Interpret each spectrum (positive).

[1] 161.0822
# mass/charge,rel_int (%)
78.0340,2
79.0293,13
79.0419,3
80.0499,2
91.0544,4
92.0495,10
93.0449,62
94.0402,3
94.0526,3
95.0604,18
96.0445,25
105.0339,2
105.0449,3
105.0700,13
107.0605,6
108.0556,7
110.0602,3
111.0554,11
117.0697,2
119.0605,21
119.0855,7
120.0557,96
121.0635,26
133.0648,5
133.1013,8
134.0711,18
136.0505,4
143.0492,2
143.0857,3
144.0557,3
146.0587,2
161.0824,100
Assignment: Composition C8H9N4+; not identified further. Retention 0.2 min.
Fragment ions: 161.0824: C8H9N4+ (precursor) | 134.0711: C7H8N3+ loss of HCN | 121.0635: C6H7N3+• | 120.0557: C6H6N3+ loss of C2H3N | 119.0605: C7H7N2+ loss of CH2N2 | 108.0556: C5H6N3+ loss of C3H3N | 107.0605: C6H7N2+ loss of C2H2N2 | 95.0604: C5H7N2+ loss of C3H2N2 | 93.0449: C5H5N2+ loss of C3H4N2 | 92.0495: C6H6N+ loss of C2H3N3 | 79.0293: C4H3N2+ loss of C4H6N2

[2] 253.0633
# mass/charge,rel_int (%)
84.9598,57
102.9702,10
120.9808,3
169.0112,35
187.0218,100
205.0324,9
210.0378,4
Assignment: No confident match or formula. Retention 0.7 min.

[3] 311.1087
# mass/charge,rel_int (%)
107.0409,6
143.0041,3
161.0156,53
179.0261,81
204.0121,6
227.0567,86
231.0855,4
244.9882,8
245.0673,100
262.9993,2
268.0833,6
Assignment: Unknown. Retention 0.7 min.

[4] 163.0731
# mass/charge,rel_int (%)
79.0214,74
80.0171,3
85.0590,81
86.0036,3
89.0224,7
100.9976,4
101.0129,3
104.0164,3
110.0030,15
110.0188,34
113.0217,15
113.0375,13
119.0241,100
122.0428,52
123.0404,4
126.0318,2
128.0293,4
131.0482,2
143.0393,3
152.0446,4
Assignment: Unknown. Retention 0.7 min.

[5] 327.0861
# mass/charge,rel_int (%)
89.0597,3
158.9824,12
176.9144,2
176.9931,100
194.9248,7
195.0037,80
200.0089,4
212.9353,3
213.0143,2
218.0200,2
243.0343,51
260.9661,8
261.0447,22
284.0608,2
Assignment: Unknown. Retention 0.7 min.

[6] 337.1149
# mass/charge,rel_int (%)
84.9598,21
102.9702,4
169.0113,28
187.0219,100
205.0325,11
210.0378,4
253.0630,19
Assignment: Unassigned. Retention 0.7 min.

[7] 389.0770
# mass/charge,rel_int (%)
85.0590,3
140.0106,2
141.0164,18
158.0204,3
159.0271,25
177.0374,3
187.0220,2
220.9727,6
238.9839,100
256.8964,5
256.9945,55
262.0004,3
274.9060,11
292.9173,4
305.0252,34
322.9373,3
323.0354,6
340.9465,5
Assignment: No confident match or formula. Retention 0.8 min.

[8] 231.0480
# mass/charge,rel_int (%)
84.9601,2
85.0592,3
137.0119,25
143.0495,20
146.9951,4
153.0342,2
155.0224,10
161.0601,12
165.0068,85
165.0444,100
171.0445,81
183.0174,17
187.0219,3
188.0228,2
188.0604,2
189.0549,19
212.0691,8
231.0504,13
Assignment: Unassigned. Retention 0.8 min.

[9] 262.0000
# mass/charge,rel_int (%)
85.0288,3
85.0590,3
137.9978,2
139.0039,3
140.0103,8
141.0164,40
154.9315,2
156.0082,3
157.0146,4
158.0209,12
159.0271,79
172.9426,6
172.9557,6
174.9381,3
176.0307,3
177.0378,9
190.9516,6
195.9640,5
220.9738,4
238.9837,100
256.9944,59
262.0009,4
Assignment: Unassigned. Retention 0.8 min.

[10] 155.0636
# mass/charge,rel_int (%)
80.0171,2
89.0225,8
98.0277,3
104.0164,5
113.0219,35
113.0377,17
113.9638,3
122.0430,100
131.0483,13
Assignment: Not annotated. Retention 0.8 min.

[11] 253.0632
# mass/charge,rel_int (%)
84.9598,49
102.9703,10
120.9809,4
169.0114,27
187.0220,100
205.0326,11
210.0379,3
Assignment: Unknown. Retention 0.9 min.

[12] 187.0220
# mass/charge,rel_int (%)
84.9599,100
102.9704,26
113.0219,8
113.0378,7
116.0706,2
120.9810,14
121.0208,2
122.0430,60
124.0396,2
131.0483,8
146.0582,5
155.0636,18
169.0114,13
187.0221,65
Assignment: Not annotated. Retention 0.9 min.

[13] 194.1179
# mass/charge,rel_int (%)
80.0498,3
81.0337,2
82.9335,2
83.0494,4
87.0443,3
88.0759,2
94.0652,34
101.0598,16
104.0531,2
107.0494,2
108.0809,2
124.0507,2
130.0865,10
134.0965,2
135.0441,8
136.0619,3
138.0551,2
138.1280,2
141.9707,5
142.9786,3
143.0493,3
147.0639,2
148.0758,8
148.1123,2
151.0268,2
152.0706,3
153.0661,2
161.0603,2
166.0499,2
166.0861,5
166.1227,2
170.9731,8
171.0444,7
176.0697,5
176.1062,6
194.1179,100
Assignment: Composition C11H16NO2+; not identified further. Retention 1.0 min.
Fragment ions: 194.1179: C11H16NO2+ (precursor) | 176.1062: C11H14NO+ loss of H2O | 166.1227: C10H16NO+ loss of CO | 166.0861: C9H12NO2+ loss of C2H4 | 152.0706: C8H10NO2+ loss of C3H6 | 148.1123: C10H14N+ loss of CH2O2 | 148.0758: C9H10NO+ loss of C2H6O | 138.1280: C9H16N+ loss of C2O2 | 138.0551: C7H8NO2+ loss of C4H8 | 135.0441: C8H7O2+ loss of C3H9N | 134.0965: C9H12N+ loss of C2H4O2 | 130.0865: C6H12NO2+ loss of C5H4 | 108.0809: C7H10N+ loss of C4H6O2 | 107.0494: C7H7O+ loss of C4H9NO | 101.0598: C5H9O2+ loss of C6H7N | 94.0652: C6H8N+ | 88.0759: C4H10NO+ | 87.0443: C4H7O2+ | 83.0494: C5H7O+ | 81.0337: C5H5O+ | 80.0498: C5H6N+

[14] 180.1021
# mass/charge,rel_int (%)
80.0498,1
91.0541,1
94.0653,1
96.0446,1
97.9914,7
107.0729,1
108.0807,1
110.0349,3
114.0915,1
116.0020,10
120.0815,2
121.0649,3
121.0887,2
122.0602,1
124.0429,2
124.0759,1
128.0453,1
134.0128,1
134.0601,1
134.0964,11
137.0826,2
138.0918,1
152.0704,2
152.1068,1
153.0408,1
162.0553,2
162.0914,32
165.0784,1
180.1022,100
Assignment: C10H14NO2+; most likely C10H13NO2 as [M+H]+. No structure assigned. Retention 1.1 min.
Possible structures for C10H13NO2 [M+H]+ (probability): fusaric acid, CCCCc1ccc(C(=O)O)nc1 0.20 | 3-(5-ethyl-2-pyridinyl)propanoic acid, CCc1ccc(CCC(=O)O)nc1 0.04 | something else 0.76
Fragment ions: 180.1022: C10H14NO2+ (precursor) | 162.0914: C10H12NO+ loss of H2O | 152.0704: C8H10NO2+ loss of C2H4 | 134.0964: C9H12N+ loss of CH2O2 | 121.0649: C8H9O+ loss of C2H5NO | 120.0815: C8H10N+ loss of C2H4O2

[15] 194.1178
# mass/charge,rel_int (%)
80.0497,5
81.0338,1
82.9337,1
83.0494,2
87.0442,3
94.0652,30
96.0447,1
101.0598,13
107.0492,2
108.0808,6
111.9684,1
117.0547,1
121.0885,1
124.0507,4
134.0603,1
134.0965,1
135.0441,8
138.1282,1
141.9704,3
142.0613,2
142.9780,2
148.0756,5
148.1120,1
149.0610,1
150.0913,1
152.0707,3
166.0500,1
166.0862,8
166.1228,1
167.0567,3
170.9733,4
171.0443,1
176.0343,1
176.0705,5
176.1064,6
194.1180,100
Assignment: Composition C11H16NO2+; not identified further. Retention 1.2 min.
Fragment ions: 194.1180: C11H16NO2+ (precursor) | 176.1064: C11H14NO+ loss of H2O | 166.1228: C10H16NO+ loss of CO | 166.0862: C9H12NO2+ loss of C2H4 | 152.0707: C8H10NO2+ loss of C3H6 | 148.1120: C10H14N+ loss of CH2O2 | 148.0756: C9H10NO+ loss of C2H6O | 135.0441: C8H7O2+ loss of C3H9N | 134.0965: C9H12N+ loss of C2H4O2 | 108.0808: C7H10N+ loss of C4H6O2 | 107.0492: C7H7O+ loss of C4H9NO | 101.0598: C5H9O2+ loss of C6H7N | 94.0652: C6H8N+ | 87.0442: C4H7O2+ | 83.0494: C5H7O+ | 81.0338: C5H5O+ | 80.0497: C5H6N+

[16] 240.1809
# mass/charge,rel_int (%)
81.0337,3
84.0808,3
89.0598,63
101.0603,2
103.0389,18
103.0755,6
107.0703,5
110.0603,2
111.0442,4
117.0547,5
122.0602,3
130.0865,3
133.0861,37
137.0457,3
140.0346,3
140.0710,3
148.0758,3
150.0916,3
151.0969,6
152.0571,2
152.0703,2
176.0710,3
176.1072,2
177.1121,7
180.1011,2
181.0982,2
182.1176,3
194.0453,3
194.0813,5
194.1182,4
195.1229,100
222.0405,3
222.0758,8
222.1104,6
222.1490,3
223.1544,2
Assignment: C10H26NO5+; most likely C10H22O5 as [M+NH4]+. No structure assigned. Likely class: Organooxygen compounds. Retention 1.2 min.
Possible structures for C10H22O5 [M+NH4]+ (probability): 3,6,9,12-Tetraoxatetradecan-1-ol, CCOCCOCCOCCOCCO 0.43 | something else 0.57
Fragment ions: 195.1229: C8H19O5+ loss of C2H7N | 177.1121: C8H17O4+ loss of C2H9NO | 151.0969: C6H15O4+ loss of C4H11NO | 117.0547: C5H9O3+ | 107.0703: C4H11O3+ | 103.0755: C5H11O2+ | 103.0389: C4H7O3+ | 89.0598: C4H9O2+

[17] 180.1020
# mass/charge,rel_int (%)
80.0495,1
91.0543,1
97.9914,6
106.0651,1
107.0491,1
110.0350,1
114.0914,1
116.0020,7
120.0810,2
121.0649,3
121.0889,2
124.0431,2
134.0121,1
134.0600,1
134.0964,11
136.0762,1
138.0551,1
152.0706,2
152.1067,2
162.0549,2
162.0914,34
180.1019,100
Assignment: C10H14NO2+; most likely C10H13NO2 as [M+H]+. No structure assigned. Retention 1.2 min.
Possible structures for C10H13NO2 [M+H]+ (probability): fusaric acid, CCCCc1ccc(C(=O)O)nc1 0.20 | 3-(5-ethyl-2-pyridinyl)propanoic acid, CCc1ccc(CCC(=O)O)nc1 0.04 | something else 0.76
Fragment ions: 180.1019: C10H14NO2+ (precursor) | 162.0914: C10H12NO+ loss of H2O | 152.1067: C9H14NO+ loss of CO | 152.0706: C8H10NO2+ loss of C2H4 | 134.0964: C9H12N+ loss of CH2O2 | 121.0649: C8H9O+ loss of C2H5NO | 120.0810: C8H10N+ loss of C2H4O2

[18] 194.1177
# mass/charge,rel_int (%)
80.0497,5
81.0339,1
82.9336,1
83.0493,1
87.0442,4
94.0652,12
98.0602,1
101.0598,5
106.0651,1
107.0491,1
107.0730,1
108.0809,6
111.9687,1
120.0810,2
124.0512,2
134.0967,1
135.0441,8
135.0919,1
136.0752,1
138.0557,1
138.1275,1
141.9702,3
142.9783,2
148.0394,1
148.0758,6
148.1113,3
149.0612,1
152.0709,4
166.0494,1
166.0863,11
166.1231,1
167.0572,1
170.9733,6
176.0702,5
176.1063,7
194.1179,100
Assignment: Composition C11H16NO2+; not identified further. Retention 1.3 min.
Fragment ions: 194.1179: C11H16NO2+ (precursor) | 176.1063: C11H14NO+ loss of H2O | 166.1231: C10H16NO+ loss of CO | 166.0863: C9H12NO2+ loss of C2H4 | 152.0709: C8H10NO2+ loss of C3H6 | 148.1113: C10H14N+ loss of CH2O2 | 148.0758: C9H10NO+ loss of C2H6O | 138.1275: C9H16N+ loss of C2O2 | 138.0557: C7H8NO2+ loss of C4H8 | 136.0752: C8H10NO+ loss of C3H6O | 135.0441: C8H7O2+ loss of C3H9N | 134.0967: C9H12N+ loss of C2H4O2 | 124.0512: C7H8O2+• | 120.0810: C8H10N+ loss of C3H6O2 | 108.0809: C7H10N+ loss of C4H6O2 | 107.0491: C7H7O+ loss of C4H9NO | 106.0651: C7H8N+ loss of C4H8O2 | 101.0598: C5H9O2+ loss of C6H7N | 98.0602: C5H8NO+ loss of C6H8O | 94.0652: C6H8N+ | 87.0442: C4H7O2+ | 83.0493: C5H7O+ | 81.0339: C5H5O+ | 80.0497: C5H6N+

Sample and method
Source given for the study: environmental samples
Instrument: Q Exactive
Sample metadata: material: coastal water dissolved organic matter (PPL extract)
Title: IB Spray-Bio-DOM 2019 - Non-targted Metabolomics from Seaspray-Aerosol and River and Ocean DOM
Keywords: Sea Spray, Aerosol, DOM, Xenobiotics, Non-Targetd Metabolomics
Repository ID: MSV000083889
